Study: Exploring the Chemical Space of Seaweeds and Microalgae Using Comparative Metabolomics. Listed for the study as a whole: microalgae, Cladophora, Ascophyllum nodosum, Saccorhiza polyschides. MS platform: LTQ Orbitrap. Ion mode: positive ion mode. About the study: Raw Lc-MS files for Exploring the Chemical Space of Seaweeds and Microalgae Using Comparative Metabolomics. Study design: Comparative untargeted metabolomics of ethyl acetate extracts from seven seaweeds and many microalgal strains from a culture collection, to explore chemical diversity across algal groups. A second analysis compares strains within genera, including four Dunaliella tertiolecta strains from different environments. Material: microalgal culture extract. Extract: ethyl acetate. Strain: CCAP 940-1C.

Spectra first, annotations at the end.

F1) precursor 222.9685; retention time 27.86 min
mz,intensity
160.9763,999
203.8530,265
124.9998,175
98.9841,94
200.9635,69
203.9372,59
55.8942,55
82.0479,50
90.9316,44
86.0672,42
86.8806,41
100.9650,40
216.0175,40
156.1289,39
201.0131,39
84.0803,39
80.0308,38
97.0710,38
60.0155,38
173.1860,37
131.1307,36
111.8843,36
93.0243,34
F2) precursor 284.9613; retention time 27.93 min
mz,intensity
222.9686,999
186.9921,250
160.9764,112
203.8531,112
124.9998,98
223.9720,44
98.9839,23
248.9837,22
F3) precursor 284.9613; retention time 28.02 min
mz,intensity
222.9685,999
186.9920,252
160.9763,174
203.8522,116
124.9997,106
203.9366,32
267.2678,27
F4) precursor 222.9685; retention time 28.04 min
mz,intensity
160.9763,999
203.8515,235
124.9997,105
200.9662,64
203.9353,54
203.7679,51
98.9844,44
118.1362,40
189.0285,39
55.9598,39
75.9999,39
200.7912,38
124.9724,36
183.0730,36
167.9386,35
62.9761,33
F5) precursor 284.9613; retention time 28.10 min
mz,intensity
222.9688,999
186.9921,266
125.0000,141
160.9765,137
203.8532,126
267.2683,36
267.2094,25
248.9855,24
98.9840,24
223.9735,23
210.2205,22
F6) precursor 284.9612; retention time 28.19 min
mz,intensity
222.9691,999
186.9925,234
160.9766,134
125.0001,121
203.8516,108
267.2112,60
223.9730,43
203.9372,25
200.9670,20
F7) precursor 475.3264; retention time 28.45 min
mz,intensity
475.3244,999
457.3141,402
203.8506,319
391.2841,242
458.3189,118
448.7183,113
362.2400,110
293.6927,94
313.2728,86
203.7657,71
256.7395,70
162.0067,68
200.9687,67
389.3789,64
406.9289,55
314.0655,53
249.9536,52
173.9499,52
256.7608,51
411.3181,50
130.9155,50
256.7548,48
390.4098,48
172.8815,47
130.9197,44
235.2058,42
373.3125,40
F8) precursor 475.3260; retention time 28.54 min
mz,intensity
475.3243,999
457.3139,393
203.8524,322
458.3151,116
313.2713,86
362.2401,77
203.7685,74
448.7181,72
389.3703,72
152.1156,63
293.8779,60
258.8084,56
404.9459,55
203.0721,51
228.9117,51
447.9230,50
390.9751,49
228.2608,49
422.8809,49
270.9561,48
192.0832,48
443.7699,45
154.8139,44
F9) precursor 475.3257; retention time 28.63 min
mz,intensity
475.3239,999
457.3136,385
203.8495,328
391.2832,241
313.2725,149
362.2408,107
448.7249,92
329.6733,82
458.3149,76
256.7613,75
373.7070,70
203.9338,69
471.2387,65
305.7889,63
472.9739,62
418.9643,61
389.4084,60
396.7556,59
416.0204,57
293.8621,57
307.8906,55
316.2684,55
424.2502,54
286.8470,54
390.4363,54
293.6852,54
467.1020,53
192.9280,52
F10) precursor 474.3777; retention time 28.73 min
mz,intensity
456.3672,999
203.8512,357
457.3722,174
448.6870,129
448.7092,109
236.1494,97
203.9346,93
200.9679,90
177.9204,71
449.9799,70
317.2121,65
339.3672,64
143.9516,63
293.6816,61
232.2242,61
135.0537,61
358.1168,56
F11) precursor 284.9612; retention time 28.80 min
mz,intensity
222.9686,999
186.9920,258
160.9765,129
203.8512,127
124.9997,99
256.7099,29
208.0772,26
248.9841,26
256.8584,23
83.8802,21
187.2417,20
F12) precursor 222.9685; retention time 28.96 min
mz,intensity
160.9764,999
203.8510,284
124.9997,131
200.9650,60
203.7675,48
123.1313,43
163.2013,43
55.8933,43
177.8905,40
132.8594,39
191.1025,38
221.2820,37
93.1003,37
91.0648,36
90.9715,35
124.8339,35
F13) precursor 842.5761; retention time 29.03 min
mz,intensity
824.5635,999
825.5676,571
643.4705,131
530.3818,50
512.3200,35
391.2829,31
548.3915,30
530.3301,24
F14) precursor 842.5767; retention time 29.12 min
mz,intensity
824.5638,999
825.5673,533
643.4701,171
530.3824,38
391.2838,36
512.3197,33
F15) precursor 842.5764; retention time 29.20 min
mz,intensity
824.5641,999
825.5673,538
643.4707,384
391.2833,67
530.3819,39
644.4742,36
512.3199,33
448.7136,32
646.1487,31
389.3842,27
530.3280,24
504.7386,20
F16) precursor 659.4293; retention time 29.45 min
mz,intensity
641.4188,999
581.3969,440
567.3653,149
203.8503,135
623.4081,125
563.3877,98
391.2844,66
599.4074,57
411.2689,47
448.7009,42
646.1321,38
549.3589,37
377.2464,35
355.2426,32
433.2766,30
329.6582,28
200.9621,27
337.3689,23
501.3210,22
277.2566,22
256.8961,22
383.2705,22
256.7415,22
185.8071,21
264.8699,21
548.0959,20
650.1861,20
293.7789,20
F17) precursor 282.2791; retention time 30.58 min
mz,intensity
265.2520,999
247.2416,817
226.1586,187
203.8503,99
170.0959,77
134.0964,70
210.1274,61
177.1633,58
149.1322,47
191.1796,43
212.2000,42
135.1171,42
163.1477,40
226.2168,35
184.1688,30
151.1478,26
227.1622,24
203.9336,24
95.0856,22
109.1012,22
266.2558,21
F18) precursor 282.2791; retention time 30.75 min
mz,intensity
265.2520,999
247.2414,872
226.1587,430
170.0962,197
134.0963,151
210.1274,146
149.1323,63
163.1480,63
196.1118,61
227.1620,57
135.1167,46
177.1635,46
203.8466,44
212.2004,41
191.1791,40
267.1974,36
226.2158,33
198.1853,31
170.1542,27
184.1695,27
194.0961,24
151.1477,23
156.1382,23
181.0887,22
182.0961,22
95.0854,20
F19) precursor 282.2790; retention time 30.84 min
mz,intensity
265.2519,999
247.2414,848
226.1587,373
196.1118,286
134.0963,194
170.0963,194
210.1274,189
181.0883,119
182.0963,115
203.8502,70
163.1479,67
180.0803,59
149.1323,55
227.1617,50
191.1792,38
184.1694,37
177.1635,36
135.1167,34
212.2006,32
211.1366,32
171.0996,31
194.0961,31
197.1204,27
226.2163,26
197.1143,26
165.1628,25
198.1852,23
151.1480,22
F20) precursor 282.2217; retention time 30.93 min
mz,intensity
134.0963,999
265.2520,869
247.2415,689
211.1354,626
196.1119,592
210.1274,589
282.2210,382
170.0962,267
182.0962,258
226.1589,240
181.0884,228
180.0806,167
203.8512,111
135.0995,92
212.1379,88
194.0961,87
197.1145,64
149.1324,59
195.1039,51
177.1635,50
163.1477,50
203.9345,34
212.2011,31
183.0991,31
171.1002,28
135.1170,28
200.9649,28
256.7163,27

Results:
F1 (222.9685): The ion is C4H10Cl2O4P+. May be an in-source fragment.
F2 (284.9613): Tris(2-chloroethyl) phosphate, C6H12Cl3O4P, [M+H]+, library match (level 2). SMILES O=P(OCCCl)(OCCCl)OCCCl. Compound class: Organic acids and derivatives > Organic phosphoric acids and derivatives.
Annotated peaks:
248.9837 = C6H12Cl2O4P+
F3 (284.9613): [M+H]+ of Tris(2-chloroethyl) phosphate (C6H12Cl3O4P); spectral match. O=P(OCCCl)(OCCCl)OCCCl
F4 (222.9685): The ion is C4H10Cl2O4P+. May be an in-source fragment.
F5 (284.9613): [M+H]+ of Tris(2-chloroethyl) phosphate (C6H12Cl3O4P); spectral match. O=P(OCCCl)(OCCCl)OCCCl
F6 (284.9612): [M+H]+, C6H12Cl3O4P, O=P(OCCCl)(OCCCl)OCCCl, Tris(2-chloroethyl) phosphate [level 2]. Belongs to Organic acids and derivatives / Organic phosphoric acids and derivatives.
F7 (475.3264): Not annotated.
F8 (475.3260): Unknown.
F9 (475.3257): No annotation.
F10 (474.3777): Not annotated.
F11 (284.9612): [M+H]+, C6H12Cl3O4P, O=P(OCCCl)(OCCCl)OCCCl, Tris(2-chloroethyl) phosphate [level 2].
Annotated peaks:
248.9841 = C6H12Cl2O4P+
F12 (222.9685): The ion is C4H10Cl2O4P+. May be an in-source fragment.
F13 (842.5761): Unassigned.
F14 (842.5767): Unassigned.
F15 (842.5764): Not annotated.
F16 (659.4293): C42H58O6, seen as [M+H]+; assigned to Fucoxanthin, CC(=O)OC1CC(C)(C)C(=C=CC(C)=CC=CC(C)=CC=CC=C(C)C=CC=C(C)C(=O)CC23OC2(C)CC(O)CC3(C)C)C(C)(O)C1.
Chance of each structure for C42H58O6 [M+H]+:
0.91 Fucoxanthin, CC(=O)OC1CC(C)(C)C(=C=CC(C)=CC=CC(C)=CC=CC=C(C)C=CC=C(C)C(=O)CC23OC2(C)CC(O)CC3(C)C)C(C)(O)C1
0.09 something else
Annotated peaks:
391.2844 = C24H39O4+
411.2689 = C30H35O+
563.3877 = C40H51O2+
623.4081 = C42H55O4+
641.4188 = C42H57O5+
F17 (282.2791): The ion is C18H36NO+.
Annotated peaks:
135.1171 = C10H15+
149.1322 = C11H17+
212.2000 = C13H26NO+
247.2416 = C18H31+
265.2520 = C18H33O+
F18 (282.2791): The ion is C18H36NO+.
Annotated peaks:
135.1167 = C10H15+
149.1323 = C11H17+
212.2004 = C13H26NO+
247.2414 = C18H31+
265.2520 = C18H33O+
F19 (282.2790): The ion is C18H36NO+.
Annotated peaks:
149.1323 = C11H17+
247.2414 = C18H31+
265.2519 = C18H33O+
F20 (282.2217): Likely formula C20H27N ([M+H]+, ion C20H28N+). Likely class: Benzene and substituted derivatives.
Annotated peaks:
134.0963 = C9H12N+
149.1324 = C11H17+
163.1477 = C12H19+
170.0962 = C12H12N+
177.1635 = C13H21+
182.0962 = C13H12N+
196.1119 = C14H14N+
210.1274 = C15H16N+
211.1354 = C15H17N+•
226.1589 = C16H20N+
282.2210 = C20H28N+ precursor
